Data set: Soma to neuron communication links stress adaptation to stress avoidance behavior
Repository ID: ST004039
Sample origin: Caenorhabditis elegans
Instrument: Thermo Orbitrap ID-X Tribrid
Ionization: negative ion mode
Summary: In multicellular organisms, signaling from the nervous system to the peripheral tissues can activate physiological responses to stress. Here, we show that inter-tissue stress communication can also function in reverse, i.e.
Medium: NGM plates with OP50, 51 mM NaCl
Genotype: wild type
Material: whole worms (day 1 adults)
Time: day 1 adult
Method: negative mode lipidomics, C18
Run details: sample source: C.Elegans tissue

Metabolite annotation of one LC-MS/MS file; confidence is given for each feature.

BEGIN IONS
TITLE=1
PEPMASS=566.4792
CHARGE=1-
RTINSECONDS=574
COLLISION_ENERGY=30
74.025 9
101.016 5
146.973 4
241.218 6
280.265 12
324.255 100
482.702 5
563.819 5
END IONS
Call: C34H64NO5-; most likely C34H65NO5 as [M-H]-. No structure assigned. Likely class: Carboxylic acids and derivatives. Estimated probability 0.99.
Candidates for C34H65NO5 [M-H]-, with the chance of each: CC(C)CCCCCCCCCCCC(=O)OC(CCCCCCCCCCCC(C)C)CC(=O)NCC(=O)O (0.46); NAGly 15:0/17:0, CCCCCCCCCCCCCCC(=O)OC(CCCCCCCC)CCCCCCCC(=O)NCC(=O)O (0.08); other (0.46)

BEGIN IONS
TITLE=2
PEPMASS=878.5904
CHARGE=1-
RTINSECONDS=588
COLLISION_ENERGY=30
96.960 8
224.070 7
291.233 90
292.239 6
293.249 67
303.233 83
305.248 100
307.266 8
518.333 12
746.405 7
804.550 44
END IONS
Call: Ion formula C49H85NO10P-; adduct and structure open. Likely class: Glycerophospholipids. Estimated probability 0.99.

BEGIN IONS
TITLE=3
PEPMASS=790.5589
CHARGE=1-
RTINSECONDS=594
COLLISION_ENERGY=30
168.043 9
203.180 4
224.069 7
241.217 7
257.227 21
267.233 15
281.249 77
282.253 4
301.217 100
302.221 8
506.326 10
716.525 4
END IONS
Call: Ion formula C42H81NO10P-; adduct and structure open. Likely class: Glycerophospholipids. Estimated probability 0.98.

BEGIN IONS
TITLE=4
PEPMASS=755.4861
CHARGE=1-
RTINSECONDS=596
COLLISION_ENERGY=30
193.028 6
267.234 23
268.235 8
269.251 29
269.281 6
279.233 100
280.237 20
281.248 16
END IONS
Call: Ion formula probably C41H72O10P-.

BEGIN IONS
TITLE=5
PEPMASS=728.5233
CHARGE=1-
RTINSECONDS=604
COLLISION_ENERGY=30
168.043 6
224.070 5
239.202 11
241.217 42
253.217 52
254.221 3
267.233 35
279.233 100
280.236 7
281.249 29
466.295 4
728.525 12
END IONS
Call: Ion formula C40H75NO8P-; adduct and structure open. Likely class: Glycerophospholipids. Estimated probability 1.00.

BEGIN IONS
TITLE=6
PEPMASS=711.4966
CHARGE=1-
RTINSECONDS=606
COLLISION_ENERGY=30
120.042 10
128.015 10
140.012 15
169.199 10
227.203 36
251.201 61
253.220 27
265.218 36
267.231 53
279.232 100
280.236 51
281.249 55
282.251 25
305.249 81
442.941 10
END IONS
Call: C40H72O8P-; most likely C40H73O8P as [M-H]-. No structure assigned. Estimated probability 0.94.

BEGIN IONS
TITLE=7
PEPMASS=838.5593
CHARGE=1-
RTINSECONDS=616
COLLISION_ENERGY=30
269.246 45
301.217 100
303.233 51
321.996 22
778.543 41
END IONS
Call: Ion formula probably C46H81NO10P-.

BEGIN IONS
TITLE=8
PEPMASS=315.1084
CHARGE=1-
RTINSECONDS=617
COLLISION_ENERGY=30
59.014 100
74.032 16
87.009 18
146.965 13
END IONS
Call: Ion formula C14H19O8-; adduct and structure open. Estimated probability 0.90.

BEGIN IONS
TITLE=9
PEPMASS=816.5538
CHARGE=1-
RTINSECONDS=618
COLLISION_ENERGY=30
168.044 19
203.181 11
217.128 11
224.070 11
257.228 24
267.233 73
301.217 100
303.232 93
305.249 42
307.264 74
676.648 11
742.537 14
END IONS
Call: C47H79NO8P-; most likely C47H80NO8P as [M-H]-. No structure assigned. Likely class: Glycerophospholipids. Estimated probability 0.98.
Candidates for C47H80NO8P [M-H]-, with the chance of each: CCC=CCC=CCC=CCC=CCC=CCCCC(=O)OC(COC(=O)CCCCCCCCCC=CCC=CCCCCC)COP(=O)(O)OCCN(C)C (0.45); other (0.55)

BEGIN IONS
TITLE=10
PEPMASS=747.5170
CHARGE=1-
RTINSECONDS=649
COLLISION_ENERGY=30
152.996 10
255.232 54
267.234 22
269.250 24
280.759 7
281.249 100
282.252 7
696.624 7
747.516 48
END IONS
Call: Level 3: PG 34:1 | C40H77O10P | [M-H]-.

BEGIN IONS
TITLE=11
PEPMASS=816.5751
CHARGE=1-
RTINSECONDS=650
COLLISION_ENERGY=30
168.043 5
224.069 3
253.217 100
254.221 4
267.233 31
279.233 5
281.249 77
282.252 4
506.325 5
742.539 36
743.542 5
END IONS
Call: Fragments are those of a phosphatidylcholine. Mass fits PC 34:2, C42H80NO8P, as [M+CH3COO]-.

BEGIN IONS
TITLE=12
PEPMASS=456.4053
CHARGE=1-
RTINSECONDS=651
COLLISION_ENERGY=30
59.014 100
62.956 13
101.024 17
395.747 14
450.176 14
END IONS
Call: Ion formula C27H54NO4-; adduct and structure open. Estimated probability 0.96.

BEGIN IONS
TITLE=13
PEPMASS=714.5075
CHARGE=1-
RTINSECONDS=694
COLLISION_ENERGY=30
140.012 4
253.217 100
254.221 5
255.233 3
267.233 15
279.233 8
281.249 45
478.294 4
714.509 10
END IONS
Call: PE 34:2, C39H74NO8P, [M-H]-; phosphatidylethanolamine by its class-specific fragments.

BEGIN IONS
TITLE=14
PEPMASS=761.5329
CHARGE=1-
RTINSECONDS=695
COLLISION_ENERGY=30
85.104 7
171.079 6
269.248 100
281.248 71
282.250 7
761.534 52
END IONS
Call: Ion formula probably C41H78O10P-.

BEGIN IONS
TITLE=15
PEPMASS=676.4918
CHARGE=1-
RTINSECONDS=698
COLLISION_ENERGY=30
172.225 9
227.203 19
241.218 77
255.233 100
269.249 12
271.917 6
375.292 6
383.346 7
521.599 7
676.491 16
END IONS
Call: Ion formula C36H71NO8P-; adduct and structure open. Likely class: Glycerophospholipids. Estimated probability 1.00.

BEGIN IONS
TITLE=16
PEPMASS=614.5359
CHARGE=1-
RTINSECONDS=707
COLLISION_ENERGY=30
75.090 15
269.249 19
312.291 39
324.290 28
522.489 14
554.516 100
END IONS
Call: Ion formula C36H72NO6-; adduct and structure open. Likely class: Sphingolipids. Estimated probability 1.00.

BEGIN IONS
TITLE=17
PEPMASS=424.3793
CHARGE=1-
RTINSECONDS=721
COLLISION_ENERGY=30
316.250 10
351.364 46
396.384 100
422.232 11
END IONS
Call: Ion formula C26H50NO3-; adduct and structure open. Estimated probability 0.98.

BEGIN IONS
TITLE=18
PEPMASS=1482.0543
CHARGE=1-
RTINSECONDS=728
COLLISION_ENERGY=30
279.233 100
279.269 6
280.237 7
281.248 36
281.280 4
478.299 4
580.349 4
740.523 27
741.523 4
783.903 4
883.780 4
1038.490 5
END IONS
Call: Ion formula C82H151N2O16P2-; adduct and structure open. Likely class: Glycerophospholipids. This ion alone may not settle the call. Estimated probability 0.92.
